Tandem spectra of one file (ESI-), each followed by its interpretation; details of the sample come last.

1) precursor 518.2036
59.014 (288) (C2H3O2-)
61.988 (63)
71.014 (182) (C3H3O2-)
73.029 (47) (C3H5O2-)
85.030 (104) (C4H5O2-)
87.009 (26)
89.024 (63) (C3H5O3-)
93.035 (41) (C6H5O-)
95.014 (32)
101.025 (98) (C4H5O3-)
113.025 (142) (C5H5O3-)
117.035 (209) (C8H5O-)
119.050 (595) (C8H7O-)
133.030 (27)
133.066 (71) (C9H9O-)
145.030 (806) (C9H5O2-)
159.045 (28)
161.061 (169) (C10H9O2-)
163.040 (650) (C9H7O3-)
177.056 (93) (C10H9O3-)
187.040 (86) (C11H7O3-)
205.051 (141) (C11H9O4-)
253.093 (34) (C9H17O8-)
354.156 (31)
372.167 (742) (C17H26NO8-)
373.168 (53)
459.296 (40)
518.204 (1000) (C26H32NO10- (precursor))
Best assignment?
The ion is C26H32NO10-. Confidence 0.98. Energy setting: 27.5.

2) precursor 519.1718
57.034 (27)
59.014 (211) (C2H3O2-)
61.988 (79)
71.014 (132) (C3H3O2-)
80.917 (65)
81.034 (31)
85.029 (31)
89.025 (104) (C3H5O3-)
95.050 (65) (C6H7O-)
96.960 (39)
97.030 (229) (C5H5O2-)
97.066 (153) (C6H9O-)
101.024 (156) (C4H5O3-)
113.025 (79) (C5H5O3-)
119.035 (33)
119.050 (41) (C8H7O-)
121.066 (33)
145.030 (27)
161.045 (39)
177.092 (64) (C11H13O2-)
195.103 (1000) (C11H15O3-)
239.093 (62) (C12H15O5-)
253.093 (138) (C9H17O8-)
327.088 (32)
327.126 (32)
475.182 (683) (C21H31O12- loss of CO2)
476.188 (53)
519.172 (308) (C22H31O14- (precursor))
What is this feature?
The ion is C22H31O14-. Confidence 0.90. Energy setting: 27.5.

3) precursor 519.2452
59.014 (1000) (C2H3O2-)
61.988 (378)
68.971 (45)
71.014 (345) (C3H3O2-)
73.030 (410) (C3H5O2-)
83.014 (125) (C4H3O2-)
85.030 (123) (C4H5O2-)
88.988 (57) (C2HO4-)
89.024 (157) (C3H5O3-)
93.035 (91) (C6H5O-)
101.025 (503) (C4H5O3-)
113.025 (224) (C5H5O3-)
117.035 (80) (C8H5O-)
119.036 (60) (C4H7O4-)
119.050 (184) (C8H7O-)
133.029 (96) (C8H5O2-)
143.035 (49) (C6H7O4-)
145.030 (285) (C9H5O2-)
149.046 (55) (C5H9O5-)
161.046 (163) (C6H9O5-)
163.039 (108)
194.942 (43)
223.078 (60) (C15H11O2-)
237.091 (76)
327.088 (162)
357.100 (56)
373.161 (127)
505.654 (55)
What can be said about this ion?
The ion is C24H39O12-. Confidence 1.00. Energy setting: 27.5.

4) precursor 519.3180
58.006 (6)
59.014 (146) (C2H3O2-)
61.988 (14)
71.014 (99) (C3H3O2-)
73.029 (24) (C3H5O2-)
83.014 (15) (C4H3O2-)
85.030 (38) (C4H5O2-)
87.009 (11) (C3H3O3-)
89.025 (41) (C3H5O3-)
95.014 (10) (C5H3O2-)
99.009 (6)
101.025 (51) (C4H5O3-)
113.025 (29) (C5H5O3-)
119.035 (11) (C4H7O4-)
133.029 (16) (C8H5O2-)
171.102 (7)
215.071 (7)
257.082 (18) (C15H13O4-)
309.243 (30) (C19H33O3-)
321.241 (10)
327.254 (79) (C19H35O4-)
339.255 (102) (C20H35O4-)
357.265 (215) (C20H37O5-)
358.270 (13)
422.123 (7)
489.305 (9)
501.310 (8)
519.318 (1000) (C26H47O10- (precursor))
What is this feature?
The ion is C26H47O10-. Confidence 1.00. Energy setting: 27.5.

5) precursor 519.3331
53.964 (11)
117.035 (281) (C8H5O-)
119.050 (127) (C8H7O-)
121.030 (27)
145.030 (1000) (C9H5O2-)
146.033 (30)
159.130 (11)
163.040 (46) (C9H7O3-)
167.175 (14)
223.014 (12)
287.048 (11)
299.260 (78) (C18H35O3-)
359.295 (68)
427.285 (257) (C27H39O4- loss of C3H8O3)
428.290 (22)
445.297 (230) (C27H41O5- loss of C3H6O2)
445.354 (11)
446.303 (24)
519.333 (445) (C30H47O7- (precursor))
What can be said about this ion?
The ion is C30H47O7-. Likely class: Cinnamic acids and derivatives. Confidence 1.00. Energy setting: 27.5.

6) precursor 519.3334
59.014 (15)
117.035 (262) (C8H5O-)
119.050 (104) (C8H7O-)
121.030 (24)
145.030 (1000) (C9H5O2-)
146.033 (28)
163.040 (54) (C9H7O3-)
299.259 (71) (C18H35O3-)
359.297 (59) (C24H39O2-)
427.286 (236) (C27H39O4- loss of C3H8O3)
428.288 (24)
445.296 (223) (C27H41O5- loss of C3H6O2)
446.299 (19)
519.333 (308) (C30H47O7- (precursor))
What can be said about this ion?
The ion is C30H47O7-. Likely class: Cinnamic acids and derivatives. Confidence 1.00. Energy setting: 27.5.

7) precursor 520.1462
59.014 (64) (C2H3O2-)
61.988 (65)
71.014 (55) (C3H3O2-)
85.030 (31)
96.009 (49) (C4H2NO2-)
98.025 (611) (C4H4NO2-)
99.009 (32)
101.025 (27)
110.025 (47) (C5H4NO2-)
117.035 (201) (C8H5O-)
119.050 (239) (C8H7O-)
126.020 (417) (C5H4NO3-)
140.036 (40) (C6H6NO3-)
145.030 (473) (C9H5O2-)
159.045 (28)
161.048 (24)
163.040 (206) (C9H7O3-)
177.067 (37)
184.062 (40) (C8H10NO4-)
187.040 (235) (C11H7O3-)
189.067 (32)
207.103 (20)
212.057 (1000) (C9H10NO5-)
213.060 (30)
225.113 (22)
254.067 (25)
265.072 (20)
307.083 (33)
Identity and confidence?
Best ion formula, uncertain: C24H26NO12-. Confidence 0.84. Energy setting: 27.5.

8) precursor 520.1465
59.014 (223) (C2H3O2-)
71.014 (380) (C3H3O2-)
85.030 (113) (C4H5O2-)
89.025 (160) (C3H5O3-)
93.035 (45) (C6H5O-)
101.025 (89) (C4H5O3-)
108.082 (404) (C7H10N-)
113.025 (165) (C5H5O3-)
115.004 (178) (C4H3O4-)
117.035 (216) (C8H5O-)
119.035 (60) (C4H7O4-)
119.050 (353) (C8H7O-)
133.066 (46) (C9H9O-)
145.030 (1000) (C9H5O2-)
152.072 (465) (C8H10NO2-)
161.046 (47) (C6H9O5-)
161.061 (96) (C10H9O2-)
163.040 (295) (C9H7O3-)
177.056 (79) (C10H9O3-)
187.040 (79) (C11H7O3-)
196.062 (189) (C9H10NO4-)
205.051 (156) (C11H9O4-)
298.094 (60) (C13H16NO7-)
330.120 (435) (C14H20NO8-)
358.114 (64) (C15H20NO9-)
400.124 (135)
476.158 (100) (C23H26NO10- loss of CO2)
520.151 (467) (C24H26NO12- (precursor))
What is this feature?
Best ion formula, uncertain: C24H26NO12-. Confidence 0.84. Energy setting: 27.5.

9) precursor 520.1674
59.014 (152) (C2H3O2-)
71.014 (196) (C3H3O2-)
85.030 (67) (C4H5O2-)
87.009 (45) (C3H3O3-)
89.025 (121) (C3H5O3-)
101.024 (113) (C4H5O3-)
108.082 (747) (C7H10N-)
113.025 (127) (C5H5O3-)
115.004 (37)
117.035 (37)
119.050 (70) (C8H7O-)
145.030 (179) (C9H5O2-)
152.072 (1000) (C8H10NO2-)
161.046 (61) (C6H9O5-)
163.040 (45) (C9H7O3-)
166.088 (83) (C9H12NO2-)
179.056 (45) (C6H11O6-)
194.082 (79) (C10H12NO3-)
196.062 (280) (C9H10NO4-)
221.066 (69)
238.073 (44) (C11H12NO5-)
298.093 (57)
330.121 (85) (C14H20NO8-)
356.136 (65) (C16H22NO8-)
358.114 (109) (C15H20NO9-)
400.125 (192) (C17H22NO10-)
502.153 (52)
520.167 (394) (C21H30NO14- (precursor))
Which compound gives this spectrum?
The ion is C21H30NO14-. Confidence 0.99. Energy setting: 27.5.

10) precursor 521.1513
57.922 (21)
59.014 (60) (C2H3O2-)
71.014 (25)
87.009 (1000) (C3H3O3-)
93.035 (101) (C6H5O-)
103.920 (28)
111.045 (127) (C6H7O2-)
126.989 (28)
137.025 (61) (C7H5O3-)
167.942 (21)
184.977 (21)
185.205 (20)
243.051 (75) (C10H11O7-)
275.847 (25)
341.020 (99)
434.204 (24)
479.142 (23)
What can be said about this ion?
Best ion formula, uncertain: C21H29O15-. Confidence 0.89. Energy setting: 27.5.

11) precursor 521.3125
51.900 (32)
96.860 (35)
105.035 (132) (C7H5O-)
132.022 (44)
133.030 (509) (C8H5O2-)
134.038 (127) (C8H6O2-•)
137.025 (39) (C7H5O3-)
148.053 (41)
160.016 (372)
161.025 (241) (C9H5O3-)
169.995 (32)
175.040 (703) (C10H7O3-)
176.043 (34)
193.051 (56) (C10H9O4-)
271.228 (127) (C16H31O3-)
317.175 (50)
345.209 (63) (C21H29O4-)
415.249 (125) (C25H35O5-)
429.265 (280) (C26H37O5- loss of C3H8O3)
433.262 (50) (C25H37O6- loss of C4H8O2)
447.275 (471) (C26H39O6- loss of C3H6O2)
448.281 (60)
521.312 (1000) (C29H45O8- (precursor))
What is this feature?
The ion is C29H45O8-. Likely class: Cinnamic acids and derivatives. Confidence 1.00. Energy setting: 27.5.

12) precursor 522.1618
59.014 (72) (C2H3O2-)
71.014 (91) (C3H3O2-)
85.030 (35)
89.025 (37)
101.025 (48) (C4H5O3-)
102.056 (30)
110.025 (1000) (C5H4NO2-)
111.009 (33)
113.025 (60) (C5H5O3-)
117.035 (81) (C8H5O-)
119.050 (164) (C8H7O-)
133.066 (28)
145.030 (387) (C9H5O2-)
159.045 (44) (C10H7O2-)
161.025 (59) (C9H5O3-)
161.046 (24)
161.061 (55) (C10H9O2-)
163.040 (156) (C9H7O3-)
177.056 (24)
186.078 (26)
187.040 (263) (C11H7O3-)
196.062 (207) (C9H10NO4-)
205.051 (77) (C11H9O4-)
214.073 (26)
265.072 (33)
325.094 (87) (C15H17O8-)
331.177 (36)
463.221 (32)
Which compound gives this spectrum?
Best ion formula, uncertain: C24H28NO12-. Confidence 0.60. Energy setting: 27.5.

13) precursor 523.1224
51.948 (15)
59.014 (37)
59.036 (13)
61.988 (40)
71.014 (19)
72.892 (13)
87.009 (12)
89.024 (29)
113.025 (30)
119.050 (692) (C8H7O-)
120.054 (24)
121.030 (22)
129.056 (19)
145.029 (65) (C9H5O2-)
163.040 (1000) (C9H7O3-)
164.044 (29)
191.057 (19)
205.050 (15)
226.079 (17)
235.152 (13)
325.093 (348) (C15H17O8-)
326.097 (37)
361.105 (17)
431.968 (13)
482.751 (15)
523.123 (22) (C21H28ClO13- (precursor))
Annotation?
Likely formula C21H28O13 ([M+Cl]-, ion C21H28ClO13-). Confidence 0.98. Energy setting: 27.5.

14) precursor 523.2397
59.014 (930) (C2H3O2-)
71.014 (908) (C3H3O2-)
73.029 (182) (C3H5O2-)
83.014 (75) (C4H3O2-)
85.030 (331) (C4H5O2-)
89.025 (415) (C3H5O3-)
96.960 (75)
99.009 (78) (C4H3O3-)
101.025 (573) (C4H5O3-)
110.025 (764)
111.029 (194)
113.025 (332) (C5H5O3-)
119.035 (128) (C4H7O4-)
119.050 (109) (C8H7O-)
131.035 (83) (C5H7O4-)
145.030 (258) (C9H5O2-)
146.034 (126)
149.046 (90) (C5H9O5-)
161.046 (475) (C6H9O5-)
163.040 (102) (C9H7O3-)
187.040 (124) (C11H7O3-)
188.044 (61)
196.062 (93)
197.064 (80)
331.176 (1000) (C16H27O7-)
332.179 (79)
463.218 (713) (C21H35O11- loss of C2H4O2)
464.222 (80)
What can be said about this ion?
Likely formula C21H36O11 ([M+CH3COO]-, ion C23H39O13-). Confidence 0.91. Energy setting: 27.5.

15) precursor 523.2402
59.014 (1000) (C2H3O2-)
61.988 (32)
71.014 (251) (C3H3O2-)
73.030 (51) (C3H5O2-)
75.009 (59) (C2H3O3-)
79.958 (28)
80.965 (129)
85.030 (100) (C4H5O2-)
89.025 (34)
94.981 (27)
99.009 (42) (C4H3O3-)
101.025 (102) (C4H5O3-)
113.024 (90) (C5H5O3-)
125.024 (37)
131.035 (51) (C5H7O4-)
133.030 (71) (C8H5O2-)
143.035 (32)
161.046 (32)
164.986 (39)
177.020 (34)
215.056 (141) (C9H11O6-)
225.007 (36)
275.079 (33)
287.167 (30)
289.166 (43) (C14H25O6-)
403.198 (294) (C19H31O9-)
421.210 (92) (C19H33O10-)
426.152 (35)
What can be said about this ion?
The ion is C23H39O13-. Confidence 0.90. Energy setting: 27.5.

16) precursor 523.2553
59.014 (69) (C2H3O2-)
69.005 (68)
69.035 (108) (C4H5O-)
81.034 (39)
83.050 (34)
97.030 (52) (C5H5O2-)
109.066 (268) (C7H9O-)
123.081 (43) (C8H11O-)
125.097 (130) (C8H13O-)
151.113 (65) (C10H15O-)
161.097 (141) (C11H13O-)
163.113 (136) (C11H15O-)
179.108 (338) (C11H15O2-)
181.123 (47) (C11H17O2-)
185.118 (59) (C10H17O3-)
197.118 (1000) (C11H17O3-)
207.103 (417) (C12H15O3-)
223.097 (49)
225.113 (221) (C12H17O4-)
237.113 (38)
241.108 (176) (C12H17O5-)
297.134 (78) (C15H21O6-)
299.150 (38)
315.145 (199) (C15H23O7-)
461.257 (49) (C26H37O7- loss of CH2O3)
479.266 (46) (C26H39O8- loss of CO2)
505.247 (56) (C27H37O9- loss of H2O)
523.255 (757) (C27H39O10- (precursor))
What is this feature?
Likely formula C27H40O10 ([M-H]-, ion C27H39O10-). Confidence 0.99. Energy setting: 27.5.

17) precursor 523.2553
59.014 (85) (C2H3O2-)
69.035 (108) (C4H5O-)
97.029 (62) (C5H5O2-)
97.066 (60) (C6H9O-)
109.066 (282) (C7H9O-)
123.082 (72) (C8H11O-)
125.098 (100) (C8H13O-)
135.082 (79) (C9H11O-)
150.069 (77)
151.113 (73) (C10H15O-)
161.098 (137) (C11H13O-)
162.069 (389) (C10H10O2-•)
163.076 (77) (C10H11O2-)
163.113 (153) (C11H15O-)
177.092 (157) (C11H13O2-)
179.108 (314) (C11H15O2-)
185.119 (66) (C10H17O3-)
197.118 (1000) (C11H17O3-)
207.103 (463) (C12H15O3-)
223.098 (62) (C12H15O4-)
225.113 (211) (C12H17O4-)
241.109 (201) (C12H17O5-)
297.134 (80)
315.145 (244) (C15H23O7-)
345.229 (216) (C18H33O6-)
461.253 (72)
505.317 (193)
523.254 (871) (C27H39O10- (precursor))
What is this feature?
Likely formula C27H40O10 ([M-H]-, ion C27H39O10-). Confidence 0.97. Energy setting: 27.5.

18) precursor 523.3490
55.019 (29) (C3H3O-)
57.035 (31) (C3H5O-)
59.014 (348) (C2H3O2-)
61.988 (22)
69.883 (25)
71.014 (349) (C3H3O2-)
73.030 (114) (C3H5O2-)
83.014 (64) (C4H3O2-)
85.030 (159) (C4H5O2-)
87.009 (29) (C3H3O3-)
89.025 (105) (C3H5O3-)
95.014 (29) (C5H3O2-)
99.009 (36) (C4H3O3-)
101.025 (242) (C4H5O3-)
113.025 (141) (C5H5O3-)
119.035 (43) (C4H7O4-)
133.030 (54) (C8H5O2-)
159.030 (19) (C6H7O5-)
161.046 (33) (C6H9O5-)
177.019 (20) (C9H5O4-)
211.171 (32) (C13H23O2-)
359.279 (21)
361.296 (317) (C20H41O5-)
362.300 (28)
426.150 (25)
449.273 (18)
487.256 (27)
523.349 (1000) (C26H51O10- (precursor))
Best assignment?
Likely formula C26H52O10 ([M-H]-, ion C26H51O10-). Likely class: Fatty Acyls. Confidence 0.96. Energy setting: 27.5.

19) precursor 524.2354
59.014 (687) (C2H3O2-)
69.071 (289) (C5H9-)
71.014 (707) (C3H3O2-)
73.029 (119) (C3H5O2-)
83.014 (73) (C4H3O2-)
85.030 (232) (C4H5O2-)
89.025 (504) (C3H5O3-)
101.024 (356) (C4H5O3-)
113.025 (197) (C5H5O3-)
119.035 (133) (C4H7O4-)
119.050 (72) (C8H7O-)
121.030 (443) (C7H5O2-)
131.035 (92) (C5H7O4-)
145.030 (97) (C9H5O2-)
149.046 (166) (C5H9O5-)
161.046 (98) (C6H9O5-)
163.040 (97) (C9H7O3-)
187.096 (65)
187.134 (104) (C10H19O3-)
191.057 (188) (C7H11O6-)
192.059 (79)
199.077 (90) (C13H11O2-)
274.092 (85)
285.077 (101) (C16H13O5-)
349.187 (614) (C16H29O8-)
362.107 (92)
481.230 (1000) (C21H37O12- loss of HNCO)
482.234 (65)
Identity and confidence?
Best ion formula, uncertain: C22H38NO13-. Confidence 0.71. Energy setting: 27.5.

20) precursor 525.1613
59.014 (126) (C2H3O2-)
71.014 (84) (C3H3O2-)
89.025 (67) (C3H5O3-)
101.024 (45) (C4H5O3-)
108.022 (205) (C6H4O2-•)
113.025 (58) (C5H5O3-)
119.035 (30)
121.030 (91) (C7H5O2-)
122.038 (51)
123.045 (158) (C7H7O2-)
135.046 (164) (C8H7O2-)
137.025 (87) (C7H5O3-)
149.025 (161) (C8H5O3-)
150.032 (428) (C8H6O3-•)
152.012 (526) (C7H4O4-•)
161.024 (49) (C9H5O3-)
164.048 (31)
165.056 (431) (C9H9O3-)
167.035 (1000) (C8H7O4-)
168.039 (32)
179.035 (38)
195.066 (311) (C10H11O4-)
209.046 (53) (C10H9O5-)
239.056 (31)
256.074 (60)
315.088 (161) (C17H15O6-)
363.109 (274) (C18H19O8-)
525.157 (86) (C24H29O13- (precursor))
Annotation?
Likely formula C24H30O13 ([M-H]-, ion C24H29O13-). Confidence 0.99. Energy setting: 27.5.

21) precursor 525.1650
59.014 (23)
61.988 (28)
71.014 (80) (C3H3O2-)
73.029 (16)
78.986 (54) (CH3O2S-)
79.957 (91)
80.965 (601) (HO3S-)
85.030 (24)
87.009 (27) (C3H3O3-)
94.981 (131) (CH3O3S-)
96.960 (13)
97.029 (18)
101.025 (21)
106.981 (15)
109.066 (12)
113.025 (11)
122.976 (28) (C2H3O4S-)
125.025 (27) (C6H5O3-)
134.976 (45) (C3H3O4S-)
136.992 (12)
148.992 (46) (C4H5O4S-)
152.986 (56) (C3H5O5S-)
164.986 (114) (C4H5O5S-)
206.997 (20)
207.103 (11)
225.007 (138) (C6H9O7S-)
299.044 (29)
525.165 (1000) (C21H33O13S- (precursor))
What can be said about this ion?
Likely formula C21H34O13S ([M-H]-, ion C21H33O13S-). Confidence 0.99. Energy setting: 27.5.

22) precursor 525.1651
59.014 (25)
61.988 (57)
71.014 (69) (C3H3O2-)
73.029 (25)
78.986 (54) (CH3O2S-)
79.957 (95)
80.965 (637) (HO3S-)
85.029 (30) (C4H5O2-)
87.009 (34) (C3H3O3-)
94.981 (156) (CH3O3S-)
97.029 (19)
101.024 (25)
106.981 (29) (C2H3O3S-)
109.066 (15)
122.976 (51) (C2H3O4S-)
125.024 (26) (C6H5O3-)
134.976 (46) (C3H3O4S-)
145.030 (21)
148.992 (57) (C4H5O4S-)
152.986 (76) (C3H5O5S-)
164.986 (114) (C4H5O5S-)
182.996 (23)
206.997 (24)
207.103 (21)
225.007 (164) (C6H9O7S-)
243.018 (14)
299.044 (27)
525.165 (1000) (C21H33O13S- (precursor))
Identity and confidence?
Likely formula C21H34O13S ([M-H]-, ion C21H33O13S-). Confidence 0.99. Energy setting: 27.5.

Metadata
Species named by the depositors: Lygodium japonicum
Mass spectrometer: Q Exactive
Dataset: Reference metabolome of Lygodium japonicum, several tissues, redundant spectra removed
